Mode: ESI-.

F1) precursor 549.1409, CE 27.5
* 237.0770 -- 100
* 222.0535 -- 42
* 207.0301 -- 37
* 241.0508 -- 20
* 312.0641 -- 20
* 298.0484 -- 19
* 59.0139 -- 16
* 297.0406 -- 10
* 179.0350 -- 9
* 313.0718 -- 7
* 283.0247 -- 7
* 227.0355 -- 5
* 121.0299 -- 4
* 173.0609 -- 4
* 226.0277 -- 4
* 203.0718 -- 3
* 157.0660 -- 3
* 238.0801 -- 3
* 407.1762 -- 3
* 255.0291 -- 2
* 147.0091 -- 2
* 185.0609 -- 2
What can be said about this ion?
C29H25O11- fits the precursor and fragments; [M-H]- of C29H26O11. Structure not assigned.

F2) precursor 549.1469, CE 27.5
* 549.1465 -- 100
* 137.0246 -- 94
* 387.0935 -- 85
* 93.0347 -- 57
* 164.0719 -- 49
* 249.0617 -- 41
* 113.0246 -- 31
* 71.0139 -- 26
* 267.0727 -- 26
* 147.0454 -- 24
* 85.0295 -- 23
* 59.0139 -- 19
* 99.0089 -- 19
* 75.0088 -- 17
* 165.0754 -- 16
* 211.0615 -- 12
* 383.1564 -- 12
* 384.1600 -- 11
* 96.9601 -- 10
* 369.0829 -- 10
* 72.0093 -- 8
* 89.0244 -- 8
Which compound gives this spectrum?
Ion C22H29O16-, likely [M-H]- of C22H30O16; structure open. Estimated probability 0.96.

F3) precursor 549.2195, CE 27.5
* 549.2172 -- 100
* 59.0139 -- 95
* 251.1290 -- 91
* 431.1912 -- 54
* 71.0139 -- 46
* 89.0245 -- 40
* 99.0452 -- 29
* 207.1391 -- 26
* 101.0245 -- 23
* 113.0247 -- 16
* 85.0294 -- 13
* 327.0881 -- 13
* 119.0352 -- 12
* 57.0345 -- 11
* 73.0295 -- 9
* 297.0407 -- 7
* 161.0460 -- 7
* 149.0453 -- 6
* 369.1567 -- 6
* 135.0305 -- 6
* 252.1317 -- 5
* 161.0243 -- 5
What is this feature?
Ion C24H37O14-, likely [M-H]- of C24H38O14; structure open. Estimated probability 0.96.

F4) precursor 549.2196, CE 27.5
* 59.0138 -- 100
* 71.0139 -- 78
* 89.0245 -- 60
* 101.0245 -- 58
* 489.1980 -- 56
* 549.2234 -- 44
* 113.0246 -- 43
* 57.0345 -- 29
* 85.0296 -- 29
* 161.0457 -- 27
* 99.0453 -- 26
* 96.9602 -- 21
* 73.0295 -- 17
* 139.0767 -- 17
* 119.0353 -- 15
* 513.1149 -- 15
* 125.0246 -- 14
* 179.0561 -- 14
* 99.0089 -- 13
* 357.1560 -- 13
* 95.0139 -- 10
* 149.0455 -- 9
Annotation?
Ion formula C24H37O14-; adduct and structure open. Estimated probability 0.99.

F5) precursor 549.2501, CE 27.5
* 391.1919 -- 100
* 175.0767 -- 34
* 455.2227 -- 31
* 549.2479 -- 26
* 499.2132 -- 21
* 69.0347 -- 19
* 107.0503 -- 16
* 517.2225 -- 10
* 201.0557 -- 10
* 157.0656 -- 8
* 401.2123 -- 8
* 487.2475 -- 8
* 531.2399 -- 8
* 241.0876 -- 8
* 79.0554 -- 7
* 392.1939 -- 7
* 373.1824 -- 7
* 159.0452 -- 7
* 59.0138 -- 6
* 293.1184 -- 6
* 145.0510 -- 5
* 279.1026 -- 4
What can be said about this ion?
Ion C32H37O8-, likely [M-H]- of C32H38O8; structure open. Estimated probability 0.98.

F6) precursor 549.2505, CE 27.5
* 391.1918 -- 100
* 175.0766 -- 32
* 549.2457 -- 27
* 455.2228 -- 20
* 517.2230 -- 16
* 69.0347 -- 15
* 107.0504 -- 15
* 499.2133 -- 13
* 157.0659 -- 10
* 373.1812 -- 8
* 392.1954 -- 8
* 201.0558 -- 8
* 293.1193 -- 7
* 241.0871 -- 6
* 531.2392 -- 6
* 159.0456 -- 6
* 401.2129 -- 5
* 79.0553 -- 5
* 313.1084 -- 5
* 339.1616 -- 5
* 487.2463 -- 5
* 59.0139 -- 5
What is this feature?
Ion C32H37O8-, likely [M-H]- of C32H38O8; structure open. Estimated probability 0.98.

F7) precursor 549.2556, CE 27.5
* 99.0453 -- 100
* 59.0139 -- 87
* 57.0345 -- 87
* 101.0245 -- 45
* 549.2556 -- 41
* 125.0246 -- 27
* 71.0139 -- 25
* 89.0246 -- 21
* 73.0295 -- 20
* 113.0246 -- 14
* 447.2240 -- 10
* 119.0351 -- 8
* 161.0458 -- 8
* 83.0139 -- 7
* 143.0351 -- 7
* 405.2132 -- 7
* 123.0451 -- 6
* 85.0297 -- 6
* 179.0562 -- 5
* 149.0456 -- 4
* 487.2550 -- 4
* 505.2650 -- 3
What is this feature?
Fragment formulas: 99.0453 C5H7O2-, 59.0139 C2H3O2-, 57.0345 C3H5O-. Tentative composition C25H41O13-. Estimated probability 0.51.

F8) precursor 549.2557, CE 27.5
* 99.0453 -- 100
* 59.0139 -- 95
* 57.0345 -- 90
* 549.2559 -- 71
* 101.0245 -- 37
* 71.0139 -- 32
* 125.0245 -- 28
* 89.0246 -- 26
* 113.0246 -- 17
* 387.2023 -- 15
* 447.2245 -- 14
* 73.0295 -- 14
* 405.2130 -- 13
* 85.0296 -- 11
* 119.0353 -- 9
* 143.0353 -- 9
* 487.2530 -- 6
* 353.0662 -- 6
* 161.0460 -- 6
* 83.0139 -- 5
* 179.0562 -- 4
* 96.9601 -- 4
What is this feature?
Tentative composition C25H41O13-. Estimated probability 0.51.

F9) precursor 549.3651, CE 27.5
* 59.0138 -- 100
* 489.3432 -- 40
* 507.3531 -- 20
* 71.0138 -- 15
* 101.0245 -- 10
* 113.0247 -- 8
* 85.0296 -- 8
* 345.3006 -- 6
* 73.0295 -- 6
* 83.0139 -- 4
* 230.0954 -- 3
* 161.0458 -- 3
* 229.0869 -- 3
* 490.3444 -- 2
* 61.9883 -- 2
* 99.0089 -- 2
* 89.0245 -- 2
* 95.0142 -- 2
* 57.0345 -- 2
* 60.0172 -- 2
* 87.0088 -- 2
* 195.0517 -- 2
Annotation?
Ion formula C28H53O10-; adduct and structure open. Estimated probability 0.99.

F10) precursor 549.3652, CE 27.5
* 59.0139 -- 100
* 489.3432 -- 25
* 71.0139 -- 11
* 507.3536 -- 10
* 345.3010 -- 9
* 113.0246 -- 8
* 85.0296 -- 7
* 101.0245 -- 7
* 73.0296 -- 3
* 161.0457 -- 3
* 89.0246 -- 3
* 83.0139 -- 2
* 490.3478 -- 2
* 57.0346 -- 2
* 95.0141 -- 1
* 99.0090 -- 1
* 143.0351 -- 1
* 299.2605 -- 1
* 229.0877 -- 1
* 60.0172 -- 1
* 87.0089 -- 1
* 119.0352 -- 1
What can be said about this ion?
Ion formula C28H53O10-; adduct and structure open. Estimated probability 0.99.

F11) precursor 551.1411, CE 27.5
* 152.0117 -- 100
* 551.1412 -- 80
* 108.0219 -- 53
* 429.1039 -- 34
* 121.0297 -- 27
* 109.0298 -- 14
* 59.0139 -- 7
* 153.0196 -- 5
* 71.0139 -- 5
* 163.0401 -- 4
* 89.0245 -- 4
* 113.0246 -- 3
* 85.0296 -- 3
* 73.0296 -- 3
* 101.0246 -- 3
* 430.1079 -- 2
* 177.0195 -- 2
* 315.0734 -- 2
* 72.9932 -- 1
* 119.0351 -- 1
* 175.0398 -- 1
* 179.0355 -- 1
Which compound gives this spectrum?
Main product ions: 429.1039 C18H21O12-, 121.0297 C7H5O2-, 109.0298 C6H5O2-. Ion formula C25H27O14-; adduct and structure open. Estimated probability 1.00.

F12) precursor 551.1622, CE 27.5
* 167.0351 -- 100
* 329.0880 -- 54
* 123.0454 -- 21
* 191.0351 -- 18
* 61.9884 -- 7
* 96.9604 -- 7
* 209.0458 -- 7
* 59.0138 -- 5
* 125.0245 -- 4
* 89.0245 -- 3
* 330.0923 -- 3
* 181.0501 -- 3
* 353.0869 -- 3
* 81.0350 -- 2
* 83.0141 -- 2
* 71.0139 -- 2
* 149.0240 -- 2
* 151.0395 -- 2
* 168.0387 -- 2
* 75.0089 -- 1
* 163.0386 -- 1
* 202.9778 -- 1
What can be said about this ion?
Ion C22H31O16-, likely [M+CH3COO]- of C20H28O14; structure open. Estimated probability 0.92.

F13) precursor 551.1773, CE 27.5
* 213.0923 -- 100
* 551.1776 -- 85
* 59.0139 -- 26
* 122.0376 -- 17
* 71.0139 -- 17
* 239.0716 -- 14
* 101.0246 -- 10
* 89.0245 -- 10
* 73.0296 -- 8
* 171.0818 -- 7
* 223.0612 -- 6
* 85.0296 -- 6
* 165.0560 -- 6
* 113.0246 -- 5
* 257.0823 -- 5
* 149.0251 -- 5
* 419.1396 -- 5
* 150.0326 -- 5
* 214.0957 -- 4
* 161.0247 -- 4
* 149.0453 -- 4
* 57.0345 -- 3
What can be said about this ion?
Ion C26H31O13-, likely [M-H]- of C26H32O13; structure open. Estimated probability 0.99.

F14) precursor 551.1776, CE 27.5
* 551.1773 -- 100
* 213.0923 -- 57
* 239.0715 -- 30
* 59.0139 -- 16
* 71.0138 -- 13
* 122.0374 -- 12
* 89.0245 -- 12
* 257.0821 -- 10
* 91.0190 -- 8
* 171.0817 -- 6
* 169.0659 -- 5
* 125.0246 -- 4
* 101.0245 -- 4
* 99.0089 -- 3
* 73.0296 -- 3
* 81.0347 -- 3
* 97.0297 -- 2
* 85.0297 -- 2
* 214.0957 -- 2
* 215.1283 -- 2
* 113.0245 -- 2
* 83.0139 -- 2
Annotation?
Ion C26H31O13-, likely [M-H]- of C26H32O13; structure open. Estimated probability 0.99.

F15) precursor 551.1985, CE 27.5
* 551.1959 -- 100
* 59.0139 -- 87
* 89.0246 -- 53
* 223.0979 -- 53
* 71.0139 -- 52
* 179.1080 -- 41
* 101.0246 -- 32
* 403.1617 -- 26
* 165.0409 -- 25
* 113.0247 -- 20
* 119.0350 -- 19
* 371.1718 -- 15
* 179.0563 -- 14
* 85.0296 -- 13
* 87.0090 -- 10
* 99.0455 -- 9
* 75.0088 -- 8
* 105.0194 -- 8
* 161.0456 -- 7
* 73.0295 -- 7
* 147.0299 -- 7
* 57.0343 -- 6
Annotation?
Ion formula C23H35O15-; adduct and structure open. Estimated probability 0.99.

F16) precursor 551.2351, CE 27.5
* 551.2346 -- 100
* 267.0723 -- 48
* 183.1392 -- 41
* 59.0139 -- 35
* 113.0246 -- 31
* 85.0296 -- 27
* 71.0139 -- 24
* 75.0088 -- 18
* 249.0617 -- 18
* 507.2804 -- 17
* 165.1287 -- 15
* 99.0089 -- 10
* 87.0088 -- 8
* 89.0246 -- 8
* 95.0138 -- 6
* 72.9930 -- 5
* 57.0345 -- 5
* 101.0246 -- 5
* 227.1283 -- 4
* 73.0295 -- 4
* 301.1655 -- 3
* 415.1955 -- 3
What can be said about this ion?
Assigned ions: 267.0723 C9H15O9-, 183.1392 C11H19O2-. Ion C24H39O14-, likely [M-H]- of C24H40O14; structure open. Estimated probability 0.99.

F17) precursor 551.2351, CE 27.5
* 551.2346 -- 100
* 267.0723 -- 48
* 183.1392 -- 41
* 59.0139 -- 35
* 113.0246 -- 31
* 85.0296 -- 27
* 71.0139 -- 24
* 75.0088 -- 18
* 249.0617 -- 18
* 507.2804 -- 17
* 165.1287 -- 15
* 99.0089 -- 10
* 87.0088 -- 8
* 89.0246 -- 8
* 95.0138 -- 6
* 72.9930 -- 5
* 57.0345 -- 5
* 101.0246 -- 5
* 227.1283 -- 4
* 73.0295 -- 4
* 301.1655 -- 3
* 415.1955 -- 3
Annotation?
Ion C24H39O14-, likely [M-H]- of C24H40O14; structure open. Estimated probability 0.99.

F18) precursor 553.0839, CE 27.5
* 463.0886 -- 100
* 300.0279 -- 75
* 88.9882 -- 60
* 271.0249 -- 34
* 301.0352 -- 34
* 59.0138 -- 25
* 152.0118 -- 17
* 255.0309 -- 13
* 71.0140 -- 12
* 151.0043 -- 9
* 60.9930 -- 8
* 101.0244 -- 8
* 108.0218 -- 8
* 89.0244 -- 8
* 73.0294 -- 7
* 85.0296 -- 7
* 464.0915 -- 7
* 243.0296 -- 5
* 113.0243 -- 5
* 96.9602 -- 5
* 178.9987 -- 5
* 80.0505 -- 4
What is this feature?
Main product ions: 463.0886 C21H19O12-, 301.0352 C15H9O7-, 88.9882 C2HO4-, 59.0138 C2H3O2-. Ion C23H21O16-, likely [M-H]- of C23H22O16; structure open. Estimated probability 0.72.

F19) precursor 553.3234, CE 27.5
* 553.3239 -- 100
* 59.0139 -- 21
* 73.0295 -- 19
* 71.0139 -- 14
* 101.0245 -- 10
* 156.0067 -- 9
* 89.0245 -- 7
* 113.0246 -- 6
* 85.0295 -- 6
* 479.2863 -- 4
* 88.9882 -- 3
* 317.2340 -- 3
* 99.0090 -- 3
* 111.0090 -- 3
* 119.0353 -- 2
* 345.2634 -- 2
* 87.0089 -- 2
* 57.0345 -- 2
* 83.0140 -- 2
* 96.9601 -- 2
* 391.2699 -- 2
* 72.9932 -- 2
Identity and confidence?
Peaks explained: 113.0246 C5H5O3-, 101.0245 C4H5O3-, 89.0245 C3H5O3-, 73.0295 C3H5O2-, 71.0139 C3H3O2-, 59.0139 C2H3O2-. Ion formula C26H49O12-; adduct and structure open. Estimated probability 0.97.

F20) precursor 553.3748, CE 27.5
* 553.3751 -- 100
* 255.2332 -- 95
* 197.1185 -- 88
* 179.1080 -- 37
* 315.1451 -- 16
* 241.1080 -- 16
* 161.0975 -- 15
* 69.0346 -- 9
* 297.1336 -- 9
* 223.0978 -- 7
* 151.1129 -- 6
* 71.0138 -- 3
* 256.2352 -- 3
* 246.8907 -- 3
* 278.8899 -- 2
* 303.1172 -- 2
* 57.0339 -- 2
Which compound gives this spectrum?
Peaks explained: 315.1451 C15H23O7-, 255.2332 C16H31O2-, 241.1080 C12H17O5-, 197.1185 C11H17O3-, 179.1080 C11H15O2-, 161.0975 C11H13O-. Ion formula C31H53O8-; adduct and structure open. Estimated probability 0.99.

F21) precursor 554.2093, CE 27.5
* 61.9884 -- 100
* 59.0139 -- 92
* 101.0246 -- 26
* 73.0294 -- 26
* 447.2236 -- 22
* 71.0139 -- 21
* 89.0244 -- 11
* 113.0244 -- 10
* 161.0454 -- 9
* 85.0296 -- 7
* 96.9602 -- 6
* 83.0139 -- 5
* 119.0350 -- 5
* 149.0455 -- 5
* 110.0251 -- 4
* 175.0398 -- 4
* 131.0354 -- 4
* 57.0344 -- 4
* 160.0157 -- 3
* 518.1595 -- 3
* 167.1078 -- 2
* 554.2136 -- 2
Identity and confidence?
Assigned ions: 101.0246 C4H5O3-, 73.0294 C3H5O2-, 59.0139 C2H3O2-. The ion is best explained as C22H36NO15-.

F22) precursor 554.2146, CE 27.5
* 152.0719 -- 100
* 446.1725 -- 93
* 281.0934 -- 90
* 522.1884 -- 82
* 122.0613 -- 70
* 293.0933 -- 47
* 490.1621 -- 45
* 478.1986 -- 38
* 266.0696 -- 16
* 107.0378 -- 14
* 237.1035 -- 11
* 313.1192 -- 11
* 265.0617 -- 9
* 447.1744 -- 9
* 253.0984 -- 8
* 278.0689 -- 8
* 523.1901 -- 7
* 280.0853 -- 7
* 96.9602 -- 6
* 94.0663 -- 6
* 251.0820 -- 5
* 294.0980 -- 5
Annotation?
Ion C28H32N3O9-, likely [M-H]- of C28H33N3O9; structure open. Estimated probability 0.93.

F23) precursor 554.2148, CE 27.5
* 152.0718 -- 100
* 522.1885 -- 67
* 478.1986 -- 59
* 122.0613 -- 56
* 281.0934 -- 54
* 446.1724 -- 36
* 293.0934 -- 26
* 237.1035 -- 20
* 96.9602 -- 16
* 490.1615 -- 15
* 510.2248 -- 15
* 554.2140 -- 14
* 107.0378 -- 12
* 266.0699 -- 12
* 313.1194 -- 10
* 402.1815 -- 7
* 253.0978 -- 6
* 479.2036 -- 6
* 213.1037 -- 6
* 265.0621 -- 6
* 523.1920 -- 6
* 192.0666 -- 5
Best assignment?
Ion C28H32N3O9-, likely [M-H]- of C28H33N3O9; structure open. Estimated probability 0.93.

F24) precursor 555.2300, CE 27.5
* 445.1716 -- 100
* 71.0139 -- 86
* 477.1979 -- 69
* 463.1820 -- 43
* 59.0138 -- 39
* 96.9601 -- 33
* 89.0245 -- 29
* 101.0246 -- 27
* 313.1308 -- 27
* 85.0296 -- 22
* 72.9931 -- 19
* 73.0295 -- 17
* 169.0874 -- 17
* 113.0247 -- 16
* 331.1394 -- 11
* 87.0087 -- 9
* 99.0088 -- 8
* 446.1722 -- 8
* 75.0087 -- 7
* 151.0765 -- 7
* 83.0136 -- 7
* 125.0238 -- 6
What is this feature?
Tentative composition C23H39O15-. Estimated probability 0.82.

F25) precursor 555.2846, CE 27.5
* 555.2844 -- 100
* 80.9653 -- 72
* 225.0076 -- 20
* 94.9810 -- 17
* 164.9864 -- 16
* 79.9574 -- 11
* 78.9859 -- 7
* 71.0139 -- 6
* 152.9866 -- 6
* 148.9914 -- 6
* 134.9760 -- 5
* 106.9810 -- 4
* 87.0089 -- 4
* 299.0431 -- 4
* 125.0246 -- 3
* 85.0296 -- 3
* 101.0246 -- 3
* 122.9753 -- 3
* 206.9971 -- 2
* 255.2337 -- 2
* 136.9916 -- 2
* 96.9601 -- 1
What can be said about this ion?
Ion formula C25H47O11S-; adduct and structure open. Estimated probability 1.00.

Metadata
Study organism: Amorpha fruticosa
Mass spectrometer: Q Exactive
Project: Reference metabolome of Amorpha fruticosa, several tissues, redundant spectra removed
